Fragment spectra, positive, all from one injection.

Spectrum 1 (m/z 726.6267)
81.0702:1
85.0289:1
91.9023:2
91.9069:1
97.1013:1
109.1012:2
113.0598:1
115.0866:1
131.0719:1
144.1021:11 "C7H14NO2+"
162.1128:4 "C7H16NO3+"
236.1495:64 "C10H22NO5+"
369.3047:1
446.3469:1
456.3684:9 "C26H50NO5+"
470.3836:12 "C27H52NO5+"
474.3789:15 "C26H52NO6+"
484.3990:1
488.3949:23 "C27H54NO6+"
502.4106:4 "C28H56NO6+"
618.6311:1
726.6251:100 "C43H84NO7+ precursor"
-> Fragments are those of a DGTS or DGTA betaine lipid. Mass fits DGTS 33:0, C43H83NO7, as [M+H]+. Retention 12.7 min.

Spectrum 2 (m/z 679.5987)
81.0701:3
83.0857:4
93.0703:2
95.0857:4
97.0762:3
97.1016:3
109.1014:2
111.1164:2
113.0712:2
115.0867:100 "C5H11N2O+"
116.0708:19 "C5H10NO2+"
121.1014:3
133.0979:2
265.2534:5 "C18H33O+"
333.3282:2
338.2701:5 "C20H36NO3+"
352.2846:16 "C21H38NO3+"
361.3220:7 "C23H41N2O+"
366.3007:1
379.3325:26 "C23H43N2O2+"
380.3147:7 "C23H42NO3+"
397.3429:16 "C23H45N2O3+"
411.3603:2
415.3571:2
592.5391:3
605.5676:2
661.5916:4
679.5991:81 "C41H79N2O5+ precursor"
-> Likely formula C41H78N2O5 ([M+H]+, ion C41H79N2O5+). Class: Carboxylic acids and derivatives. (p = 0.96). Retention 12.0 min.
Possible structures for C41H78N2O5 [M+H]+ (probability): CCCCCCCCC=CCCCCCCCC(=O)OC(CCCCCCCCCCCCCCC)CC(=O)NC(CCCN)C(=O)O (in silico): 0.10; CCCCCCCCC=CCCCCCCCC(=O)OC(CCCCCCCCC)CCCCCCCC(=O)NC(CCCN)C(=O)O: 0.10; something else: 0.80

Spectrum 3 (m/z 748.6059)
81.0701:13 "C6H9+"
83.0859:7 "C6H11+"
85.0287:4 "C4H5O2+"
85.1013:18 "C6H13+"
91.9037:5
95.0856:16 "C7H11+"
97.1012:5 "C7H13+"
109.1013:9 "C8H13+"
113.0597:7 "C6H9O2+"
116.0706:27 "C5H10NO2+"
123.1170:5 "C9H15+"
211.2057:5 "C14H27O+"
229.2164:4
285.2427:98 "C17H33O3+"
299.2583:28 "C18H35O3+"
391.2835:4
405.2961:4
406.3318:36 "C25H44NO3+"
407.3360:37 "C22H47O6+"
461.4029:7
462.4063:6
465.4047:4
466.4095:9
537.5247:39 "C35H69O3+"
551.5402:17 "C36H71O3+"
660.5291:4
661.5380:100
674.5685:26 "C40H77NNaO5+ (loss of C3H6O2)"
-> Ion formula probably C43H83NNaO7+. Retention 12.3 min.

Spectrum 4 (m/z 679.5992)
81.0702:3
83.0857:5 "C6H11+"
95.0859:3
97.0764:2
97.1013:4
111.1167:2
114.0554:2
115.0867:100 "C5H11N2O+"
116.0707:20 "C5H10NO2+"
121.1014:3
133.0973:2
141.0661:1
254.2483:1
265.2534:4 "C18H33O+"
333.3278:2
338.2690:7 "C20H36NO3+"
352.2850:16 "C21H38NO3+"
361.3208:6 "C23H41N2O+"
366.2991:2
379.3322:25 "C23H43N2O2+"
380.3164:9 "C23H42NO3+"
397.3437:16 "C23H45N2O3+"
411.3593:2
592.4578:2
592.5377:2
605.5732:2
661.5881:3
679.5998:73 "C41H79N2O5+ precursor"
-> Likely formula C41H78N2O5 ([M+H]+, ion C41H79N2O5+). Class: Carboxylic acids and derivatives. (p = 0.96). Retention 12.1 min.
Possible structures for C41H78N2O5 [M+H]+ (probability): CCCCCCCCC=CCCCCCCCC(=O)OC(CCCCCCCCCCCCCCC)CC(=O)NC(CCCN)C(=O)O (in silico): 0.10; CCCCCCCCC=CCCCCCCCC(=O)OC(CCCCCCCCC)CCCCCCCC(=O)NC(CCCN)C(=O)O: 0.10; something else: 0.80

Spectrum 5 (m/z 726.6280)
81.0702:1
83.0858:1
91.9041:2
95.0859:2
107.0855:1
109.1013:1
113.0600:1
144.1019:13 "C7H14NO2+"
162.1122:3 "C7H16NO3+"
197.0807:2
236.1495:63 "C10H22NO5+"
237.1526:1
239.9206:1
403.0833:1
456.3674:8 "C26H50NO5+"
460.3708:1
470.3833:11 "C27H52NO5+"
474.3786:18 "C26H52NO6+"
484.3996:2
488.3944:20 "C27H54NO6+"
502.4102:2
516.4239:1
726.6244:100 "C43H84NO7+ precursor"
-> DGTS or DGTA betaine lipid; DGTS 33:0; C43H83NO7; [M+H]+. Retention 12.5 min.

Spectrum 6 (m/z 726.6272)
81.0697:1
85.1017:1
91.9025:1
91.9073:1
95.0856:1
144.1018:8 "C7H14NO2+"
162.1133:2
162.2100:1
177.0609:2
225.1284:1
236.1495:65 "C10H22NO5+"
237.1539:2
278.8890:1
442.3537:1
446.3441:1
456.3671:9 "C26H50NO5+"
470.3843:10 "C27H52NO5+"
474.3792:22 "C26H52NO6+"
488.3951:23 "C27H54NO6+"
502.4123:4 "C28H56NO6+"
726.6255:100 "C43H84NO7+ precursor"
-> Level 3: DGTS 33:0 | C43H83NO7 | [M+H]+. Retention 12.8 min.

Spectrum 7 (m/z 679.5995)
81.0702:4 "C6H9+"
83.0857:4 "C6H11+"
95.0857:3
97.0761:2
97.1013:4 "C7H13+"
109.1014:2
115.0867:93 "C5H11N2O+"
116.0707:26 "C5H10NO2+"
121.1016:3
123.1172:2
133.0969:3
135.1165:2
141.0661:3
237.2225:3
306.2799:2
338.2687:9 "C20H36NO3+"
352.2848:28 "C21H38NO3+"
361.3223:6 "C23H41N2O+"
366.3013:3
379.3324:26 "C23H43N2O2+"
380.3174:7 "C23H42NO3+"
397.3422:21 "C23H45N2O3+"
411.3593:3
415.3560:3
592.4643:4
592.5436:2
661.5889:4 "C41H77N2O4+ (loss of H2O)"
679.6005:100 "C41H79N2O5+ precursor"
-> Likely formula C41H78N2O5 ([M+H]+, ion C41H79N2O5+). Class: Carboxylic acids and derivatives. (p = 0.95). Retention 12.6 min.
Possible structures for C41H78N2O5 [M+H]+ (probability): CCCCCCCCC=CCCCCCCCC(=O)OC(CCCCCCCCCCCCCCC)CC(=O)NC(CCCN)C(=O)O (in silico): 0.10; CCCCCCCCC=CCCCCCCCC(=O)OC(CCCCCCCCC)CCCCCCCC(=O)NC(CCCN)C(=O)O: 0.10; something else: 0.80

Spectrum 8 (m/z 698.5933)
85.1014:1
91.9049:1
95.0854:1
109.1009:1
116.9766:1
144.1021:13 "C7H14NO2+"
156.0648:1
162.1124:3 "C7H16NO3+"
184.8257:1
200.1293:1
218.1396:1
236.1495:75 "C10H22NO5+"
253.9695:1
308.1161:1
313.2752:1
384.2239:1
429.3768:1
442.3546:9 "C25H48NO5+"
456.3692:15 "C26H50NO5+"
460.3626:14 "C25H50NO6+"
474.3787:35 "C26H52NO6+"
488.4001:1
530.3831:1
636.4814:1
680.6154:1
698.5930:100 "C41H80NO7+ precursor"
-> Fragments are those of a DGTS or DGTA betaine lipid. Mass fits DGTS 31:0, C41H79NO7, as [M+H]+. Retention 11.8 min.

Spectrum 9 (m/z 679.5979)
81.0702:3
83.0857:3
95.0856:3
97.0760:2
97.1013:3
98.0599:2
107.0852:2
113.0707:2
115.0867:100 "C5H11N2O+"
116.0707:14 "C5H10NO2+"
121.1013:2
129.1023:4 "C6H13N2O+"
133.0975:3
141.0655:2
159.0762:3
265.2527:2
282.2760:2
333.3282:2
352.2851:2
361.3227:5 "C23H41N2O+"
379.3326:25 "C23H43N2O2+"
380.3152:9 "C23H42NO3+"
397.3426:18 "C23H45N2O3+"
415.3554:2
592.5370:3
650.2047:2
661.5884:5 "C41H77N2O4+ (loss of H2O)"
679.5987:41 "C41H79N2O5+ precursor"
-> Likely formula C41H78N2O5 ([M+H]+, ion C41H79N2O5+). Class: Carboxylic acids and derivatives. (p = 0.98). Retention 11.8 min.
Possible structures for C41H78N2O5 [M+H]+ (probability): CCCCCCCCC=CCCCCCCCC(=O)OC(CCCCCCCCCCCCCCC)CC(=O)NC(CCCN)C(=O)O (in silico): 0.10; CCCCCCCCC=CCCCCCCCC(=O)OC(CCCCCCCCC)CCCCCCCC(=O)NC(CCCN)C(=O)O: 0.10; something else: 0.80

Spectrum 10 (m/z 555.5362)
75.0446:4 "C3H7O2+"
81.0701:15 "C6H9+"
83.0858:10 "C6H11+"
85.1014:37 "C6H13+"
95.0857:20 "C7H11+"
97.1013:8 "C7H13+"
99.1169:4
109.1013:19 "C8H13+"
111.1169:7 "C8H15+"
123.1169:9 "C9H15+"
125.1326:3
137.1329:5 "C10H17+"
285.2427:11 "C17H33O3+"
299.2586:100 "C18H35O3+"
369.4012:2
537.5258:21 "C35H69O3+ (loss of H2O)"
-> Ion formula C35H71O4+; adduct and structure open. Class: Glycerolipids. (p = 1.00). Retention 12.2 min.

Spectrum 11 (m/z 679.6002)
81.0701:2
83.0858:5 "C6H11+"
95.0856:4 "C7H11+"
97.0761:2
97.1013:4 "C7H13+"
115.0867:71 "C5H11N2O+"
116.0707:24 "C5H10NO2+"
121.1014:3 "C9H13+"
133.0974:2
135.1169:2
141.0667:2
159.0766:2
237.2221:2
265.2524:3 "C18H33O+"
338.2684:7 "C20H36NO3+"
352.2851:26 "C21H38NO3+"
361.3215:5 "C23H41N2O+"
366.3004:2
379.3324:18 "C23H43N2O2+"
380.3167:6 "C23H42NO3+"
397.3429:13 "C23H45N2O3+"
411.3584:3 "C24H47N2O3+"
415.3532:2
592.4609:3
592.5386:2
605.5732:2
661.5884:4 "C41H77N2O4+ (loss of H2O)"
679.5993:100 "C41H79N2O5+ precursor"
-> Likely formula C41H78N2O5 ([M+H]+, ion C41H79N2O5+). Class: Carboxylic acids and derivatives. (p = 0.94). Retention 12.3 min.
Possible structures for C41H78N2O5 [M+H]+ (probability): CCCCCCCCC=CCCCCCCCC(=O)OC(CCCCCCCCCCCCCCC)CC(=O)NC(CCCN)C(=O)O (in silico): 0.10; CCCCCCCCC=CCCCCCCCC(=O)OC(CCCCCCCCC)CCCCCCCC(=O)NC(CCCN)C(=O)O: 0.10; something else: 0.80

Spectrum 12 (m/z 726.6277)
95.0856:1
144.1021:11 "C7H14NO2+"
162.1130:4 "C7H16NO3+"
236.1495:65 "C10H22NO5+"
237.1535:2
322.6963:1
456.3692:9 "C26H50NO5+"
470.3841:10 "C27H52NO5+"
474.3804:16 "C26H52NO6+"
488.3957:21 "C27H54NO6+"
502.4117:3 "C28H56NO6+"
516.4261:1
668.3503:1
696.0791:2
726.6252:100 "C43H84NO7+ precursor"
-> [M+H]+ of DGTS 33:0, C43H83NO7 (rule-based lipid annotation). Retention 12.7 min.

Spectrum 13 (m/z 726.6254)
83.0859:1
91.9063:1
95.0860:2
144.1021:11 "C7H14NO2+"
146.9501:1
162.1131:3 "C7H16NO3+"
166.8009:1
221.0014:1
236.1495:60 "C10H22NO5+"
237.1542:2
313.1692:1
442.3551:1
456.3679:8 "C26H50NO5+"
460.3655:2
470.3834:10 "C27H52NO5+"
474.3789:17 "C26H52NO6+"
488.3949:24 "C27H54NO6+"
502.4117:3 "C28H56NO6+"
681.7163:1
687.1947:1
726.6248:100 "C43H84NO7+ precursor"
-> Level 3: DGTS 33:0 | C43H83NO7 | [M+H]+. Sum composition; the individual chains are not resolved. Retention 12.6 min.

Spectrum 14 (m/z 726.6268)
81.0705:1
91.9052:2
95.0857:1
109.1010:1
125.9663:1
144.1022:11 "C7H14NO2+"
162.1137:3
199.9362:1
236.1495:67 "C10H22NO5+"
237.1526:2
260.3045:1
327.2899:1
456.3675:8 "C26H50NO5+"
460.3666:1
470.3849:11 "C27H52NO5+"
474.3792:18 "C26H52NO6+"
484.4004:1
488.3957:20 "C27H54NO6+"
502.4105:3 "C28H56NO6+"
567.3033:1
726.6258:100 "C43H84NO7+ precursor"
-> Lipid: DGTS 33:0 (C43H83NO7, [M+H]+). Retention 12.1 min.

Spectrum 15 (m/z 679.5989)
81.0701:4 "C6H9+"
83.0858:4 "C6H11+"
88.0759:2
95.0857:4 "C7H11+"
97.0763:2
97.1013:4 "C7H13+"
111.1170:3
114.0550:2
115.0867:81 "C5H11N2O+"
116.0707:26 "C5H10NO2+"
121.1012:4 "C9H13+"
133.0972:2
135.1171:3
141.0659:3
237.2216:3
265.2521:4 "C18H33O+"
338.2692:10 "C20H36NO3+"
352.2849:31 "C21H38NO3+"
361.3210:5 "C23H41N2O+"
366.3033:2
379.3326:21 "C23H43N2O2+"
380.3169:6 "C23H42NO3+"
397.3430:15 "C23H45N2O3+"
411.3595:4 "C24H47N2O3+"
415.3547:2
592.4658:2
661.5879:3
679.5998:100 "C41H79N2O5+ precursor"
-> Likely formula C41H78N2O5 ([M+H]+, ion C41H79N2O5+). Class: Carboxylic acids and derivatives. (p = 0.94). Retention 12.6 min.
Possible structures for C41H78N2O5 [M+H]+ (probability): CCCCCCCCC=CCCCCCCCC(=O)OC(CCCCCCCCCCCCCCC)CC(=O)NC(CCCN)C(=O)O (in silico): 0.10; CCCCCCCCC=CCCCCCCCC(=O)OC(CCCCCCCCC)CCCCCCCC(=O)NC(CCCN)C(=O)O: 0.10; something else: 0.80

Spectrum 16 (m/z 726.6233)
81.0698:1
82.8723:1
95.0859:1
113.0600:2
144.1020:9 "C7H14NO2+"
162.1131:4 "C7H16NO3+"
200.1283:2
236.1495:64 "C10H22NO5+"
237.1543:2
355.2416:1
456.3695:9 "C26H50NO5+"
460.3672:1
470.3841:12 "C27H52NO5+"
474.3794:19 "C26H52NO6+"
474.4427:1
488.3944:23 "C27H54NO6+"
502.4108:3 "C28H56NO6+"
516.4244:1
540.3458:1
585.6738:1
632.4547:1
726.6249:100 "C43H84NO7+ precursor"
-> Fragments are those of a DGTS or DGTA betaine lipid. Mass fits DGTS 33:0, C43H83NO7, as [M+H]+. Retention 12.5 min.

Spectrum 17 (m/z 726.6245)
81.0699:2
83.0860:1
85.0286:1
95.0856:1
97.1018:1
105.8966:1
109.1015:1
113.0596:1
124.9952:1
125.8828:1
134.1771:1
144.1018:10 "C7H14NO2+"
162.1125:3 "C7H16NO3+"
198.8856:1
236.1495:62 "C10H22NO5+"
383.3234:1
456.3684:9 "C26H50NO5+"
470.3847:10 "C27H52NO5+"
474.3793:15 "C26H52NO6+"
484.4018:2
488.3947:19 "C27H54NO6+"
502.4099:3 "C28H56NO6+"
516.4299:1
550.7155:1
572.6816:1
643.7538:1
726.6250:100 "C43H84NO7+ precursor"
-> Lipid: DGTS 33:0 (C43H83NO7, [M+H]+). Retention 12.7 min.

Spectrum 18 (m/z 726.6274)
87.0448:1
91.9041:2
109.1015:1
144.1020:11 "C7H14NO2+"
162.1127:2
230.0578:1
236.1495:69 "C10H22NO5+"
237.1523:2
283.1155:1
312.1826:1
316.3796:1
394.3870:1
446.3442:1
456.3686:10 "C26H50NO5+"
460.3647:1
470.3842:10 "C27H52NO5+"
474.3790:17 "C26H52NO6+"
488.3946:22 "C27H54NO6+"
502.4078:4
550.5264:2
726.6263:100 "C43H84NO7+ precursor"
-> DGTS or DGTA betaine lipid; DGTS 33:0; C43H83NO7; [M+H]+. Retention 12.4 min.

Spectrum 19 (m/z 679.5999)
81.0701:4
83.0857:4 "C6H11+"
95.0859:3
97.1009:2
107.0852:2
109.1012:2
111.1171:2
115.0867:100 "C5H11N2O+"
116.0706:23 "C5H10NO2+"
121.1013:4
133.0972:2
135.1170:2
141.0662:3
159.0766:2
265.2534:4
338.2693:7 "C20H36NO3+"
352.2852:20 "C21H38NO3+"
361.3218:5 "C23H41N2O+"
378.3017:2
379.3324:27 "C23H43N2O2+"
380.3184:8
397.3427:20 "C23H45N2O3+"
411.3584:4
592.4614:4
592.5397:4
605.5742:2
661.5868:4
679.6005:84 "C41H79N2O5+ precursor"
-> Likely formula C41H78N2O5 ([M+H]+, ion C41H79N2O5+). Class: Carboxylic acids and derivatives. (p = 0.95). Retention 12.4 min.
Possible structures for C41H78N2O5 [M+H]+ (probability): CCCCCCCCC=CCCCCCCCC(=O)OC(CCCCCCCCCCCCCCC)CC(=O)NC(CCCN)C(=O)O (in silico): 0.10; CCCCCCCCC=CCCCCCCCC(=O)OC(CCCCCCCCC)CCCCCCCC(=O)NC(CCCN)C(=O)O: 0.10; something else: 0.80

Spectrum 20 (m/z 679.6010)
81.0700:3
83.0856:3
91.9034:3
95.0855:2
97.0763:3
97.1013:3
113.0715:2
115.0867:100 "C5H11N2O+"
116.0707:11 "C5H10NO2+"
121.1016:3
129.1022:4 "C6H13N2O+"
133.0977:3
135.1173:2
141.0659:2
265.2536:5 "C18H33O+"
333.3258:2
337.3191:2
351.3045:2
361.3220:7 "C23H41N2O+"
379.3319:26 "C23H43N2O2+"
380.3145:8
397.3426:21 "C23H45N2O3+"
401.3331:2
415.3521:2
592.5366:6
605.5710:3
661.5859:3
679.6031:37 "C41H79N2O5+ precursor"
-> Likely formula C41H78N2O5 ([M+H]+, ion C41H79N2O5+). Class: Carboxylic acids and derivatives. (p = 0.98). Retention 11.7 min.
Possible structures for C41H78N2O5 [M+H]+ (probability): CCCCCCCCC=CCCCCCCCC(=O)OC(CCCCCCCCCCCCCCC)CC(=O)NC(CCCN)C(=O)O (in silico): 0.10; CCCCCCCCC=CCCCCCCCC(=O)OC(CCCCCCCCC)CCCCCCCC(=O)NC(CCCN)C(=O)O: 0.10; something else: 0.80

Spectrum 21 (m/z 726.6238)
83.0855:1
85.0288:1
91.9012:1
91.9063:1
95.0856:2
109.1021:1
144.1020:11 "C7H14NO2+"
162.1131:3 "C7H16NO3+"
236.1496:65 "C10H22NO5+"
237.1532:3
386.3982:1
413.3160:1
456.3687:9 "C26H50NO5+"
460.3661:2
470.3846:11 "C27H52NO5+"
474.3801:16 "C26H52NO6+"
484.3954:1
488.3952:23 "C27H54NO6+"
502.4127:3 "C28H56NO6+"
516.4288:2
662.4313:1
726.6246:100 "C43H84NO7+ precursor"
-> [M+H]+ of DGTS 33:0, C43H83NO7 (rule-based lipid annotation). Sum composition; the individual chains are not resolved. Retention 12.3 min.

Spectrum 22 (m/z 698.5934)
81.0699:1
91.9042:2
91.9289:1
95.0854:2
113.0599:1
130.0873:1
144.1018:11 "C7H14NO2+"
162.1129:4 "C7H16NO3+"
195.0349:1
200.1282:1
236.1495:65 "C10H22NO5+"
355.2849:1
356.1281:1
366.1220:1
442.3529:10 "C25H48NO5+"
456.3682:13 "C26H50NO5+"
460.3630:16 "C25H50NO6+"
473.3417:1
474.3779:32 "C26H52NO6+"
552.1907:1
582.6746:1
680.6140:2
698.5927:100 "C41H80NO7+ precursor"
-> Fragments are those of a DGTS or DGTA betaine lipid. Mass fits DGTS 31:0, C41H79NO7, as [M+H]+. Retention 11.9 min.

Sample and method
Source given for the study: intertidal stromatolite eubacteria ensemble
MS platform: Q Exactive
Preparation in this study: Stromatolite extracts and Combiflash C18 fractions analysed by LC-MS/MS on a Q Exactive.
Material: stromatolite
Setting: intertidal pool
Flag: 10
Title: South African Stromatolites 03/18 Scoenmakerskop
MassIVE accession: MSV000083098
